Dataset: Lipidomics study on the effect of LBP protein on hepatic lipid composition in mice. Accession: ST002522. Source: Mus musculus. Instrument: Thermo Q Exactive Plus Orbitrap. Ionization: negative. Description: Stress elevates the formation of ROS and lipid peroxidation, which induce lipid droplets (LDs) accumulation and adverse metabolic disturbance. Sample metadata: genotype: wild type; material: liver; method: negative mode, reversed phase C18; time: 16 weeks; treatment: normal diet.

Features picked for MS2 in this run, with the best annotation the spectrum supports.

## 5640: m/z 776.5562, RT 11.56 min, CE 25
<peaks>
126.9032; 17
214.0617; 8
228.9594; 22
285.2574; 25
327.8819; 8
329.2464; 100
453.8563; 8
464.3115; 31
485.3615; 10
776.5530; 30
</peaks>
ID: Likely formula C45H80NO7P ([M-H]-, ion C45H79NO7P-). Estimated probability 0.96.
Annotated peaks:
- 214.0617 C9H13NO3P-
- 285.2574 C21H33-
- 329.2464 C22H33O2-
- 464.3115 C23H47NO6P-
- 485.3615 C31H49O4-
- 776.5530 C45H79NO7P- precursor

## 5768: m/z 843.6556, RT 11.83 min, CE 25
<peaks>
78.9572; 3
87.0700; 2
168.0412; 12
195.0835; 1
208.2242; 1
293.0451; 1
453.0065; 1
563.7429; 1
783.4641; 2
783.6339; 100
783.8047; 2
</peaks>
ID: SM 41:2;O2, C46H91N2O6P, [M+HCOO]-; sphingomyelin by its class-specific fragments.
Annotated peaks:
- 168.0412 C4H11NO4P-
- 783.6339 C45H88N2O6P- (loss of C2H4O2)

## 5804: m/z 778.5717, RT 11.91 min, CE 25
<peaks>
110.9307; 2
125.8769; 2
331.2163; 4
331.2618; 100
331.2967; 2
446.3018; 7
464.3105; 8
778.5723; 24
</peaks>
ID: [M-H]- of PE O-40:5, C45H82NO7P. Estimated probability 0.97.
Annotated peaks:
- 331.2618 C22H35O2-
- 446.3018 C23H45NO5P-
- 464.3105 C23H47NO6P-
- 778.5723 C45H81NO7P- precursor

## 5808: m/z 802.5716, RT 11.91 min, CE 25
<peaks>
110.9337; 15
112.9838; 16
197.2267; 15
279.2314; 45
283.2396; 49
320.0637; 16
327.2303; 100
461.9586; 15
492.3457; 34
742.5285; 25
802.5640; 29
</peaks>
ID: Likely formula C47H82NO7P ([M-H]-, ion C47H81NO7P-). Class: Glycerophospholipids. Estimated probability 0.95.
Annotated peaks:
- 197.2267 C14H29-
- 279.2314 C18H31O2-
- 327.2303 C22H31O2-
- 492.3457 C32H46NO3-
- 802.5640 C47H81NO7P- precursor

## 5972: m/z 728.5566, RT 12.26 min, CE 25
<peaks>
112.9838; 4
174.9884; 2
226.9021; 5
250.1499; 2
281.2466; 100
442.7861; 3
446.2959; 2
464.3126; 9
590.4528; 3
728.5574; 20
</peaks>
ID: Likely formula C41H80NO7P ([M-H]-, ion C41H79NO7P-). Estimated probability 0.98.
Annotated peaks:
- 281.2466 C18H33O2-
- 464.3126 C23H47NO6P-
- 728.5574 C41H79NO7P- precursor

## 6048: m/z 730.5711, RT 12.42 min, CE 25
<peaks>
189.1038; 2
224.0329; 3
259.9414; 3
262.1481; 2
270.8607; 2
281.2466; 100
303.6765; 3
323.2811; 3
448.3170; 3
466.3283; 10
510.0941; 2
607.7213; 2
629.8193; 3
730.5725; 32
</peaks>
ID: Likely formula C41H82NO7P ([M-H]-, ion C41H81NO7P-). Estimated probability 0.98.
Annotated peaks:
- 281.2466 C18H33O2-
- 730.5725 C41H81NO7P- precursor

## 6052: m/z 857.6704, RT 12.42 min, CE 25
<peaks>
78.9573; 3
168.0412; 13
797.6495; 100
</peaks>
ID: [M+HCOO]- of SM 42:2;O2, C47H93N2O6P. Estimated probability 1.00.
Annotated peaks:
- 168.0412 C4H11NO4P-
- 797.6495 C46H90N2O6P- (loss of C2H4O2)

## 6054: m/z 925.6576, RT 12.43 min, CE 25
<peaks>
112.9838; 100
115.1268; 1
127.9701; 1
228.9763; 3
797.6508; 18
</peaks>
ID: Composition C49H95N2NaO10P-; not identified further. This ion alone may not settle the call. Estimated probability 0.92.
Annotated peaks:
- 112.9838 C2H2NaO4-
- 797.6508 C46H90N2O6P-

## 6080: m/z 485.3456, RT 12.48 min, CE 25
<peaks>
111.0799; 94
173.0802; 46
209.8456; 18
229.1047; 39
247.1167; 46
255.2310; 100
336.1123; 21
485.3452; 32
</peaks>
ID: Composition C27H49O7-; not identified further. Estimated probability 0.99.
Annotated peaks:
- 111.0799 C7H11O-
- 173.0802 C8H13O4-
- 247.1167 C11H19O6-
- 255.2310 C16H31O2-
- 485.3452 C27H49O7- precursor

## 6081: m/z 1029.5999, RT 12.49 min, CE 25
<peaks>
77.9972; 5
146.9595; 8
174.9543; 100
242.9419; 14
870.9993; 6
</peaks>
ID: No annotation.

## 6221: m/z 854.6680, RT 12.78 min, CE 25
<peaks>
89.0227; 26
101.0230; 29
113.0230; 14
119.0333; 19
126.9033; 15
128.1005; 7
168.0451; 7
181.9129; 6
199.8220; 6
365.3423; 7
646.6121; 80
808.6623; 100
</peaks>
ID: Composition C49H92NO10-; not identified further. Estimated probability 1.00.
Annotated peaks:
- 101.0230 C4H5O3-
- 113.0230 C5H5O3-
- 119.0333 C4H7O4-
- 168.0451 C11H6NO-
- 808.6623 C48H90NO8- (loss of CH2O2)

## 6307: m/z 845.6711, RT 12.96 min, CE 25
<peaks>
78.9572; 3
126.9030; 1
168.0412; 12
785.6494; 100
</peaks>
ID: Likely formula C46H93N2O6P ([M+HCOO]-, ion C47H94N2O8P-). Estimated probability 0.91.
Annotated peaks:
- 168.0412 C4H11NO4P-
- 785.6494 C45H90N2O6P- (loss of C2H4O2)
